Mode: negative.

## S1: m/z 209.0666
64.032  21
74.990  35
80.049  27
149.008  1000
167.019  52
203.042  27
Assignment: C6H8F3N4O- fits the precursor and fragments; [M-H]- of C6H9F3N4O. Structure not assigned. RT = 130 s

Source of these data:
Sample origin: Homo sapiens
Instrument: Thermo Scientific Q Exactive Orbitrap
Study design: Phase I dose-escalation trial of intracerebroventricular transplantation of allogeneic neural stem cells in patients with secondary progressive multiple sclerosis. CSF was profiled by metabolomics and lipidomics at run-in and at follow-up times after transplantation to see time and dose responses.
Clinical group: secondary progressive multiple sclerosis
Material: cerebrospinal fluid
Time: 12 months after transplantation
Method: lipidomics negative mode
Treatment: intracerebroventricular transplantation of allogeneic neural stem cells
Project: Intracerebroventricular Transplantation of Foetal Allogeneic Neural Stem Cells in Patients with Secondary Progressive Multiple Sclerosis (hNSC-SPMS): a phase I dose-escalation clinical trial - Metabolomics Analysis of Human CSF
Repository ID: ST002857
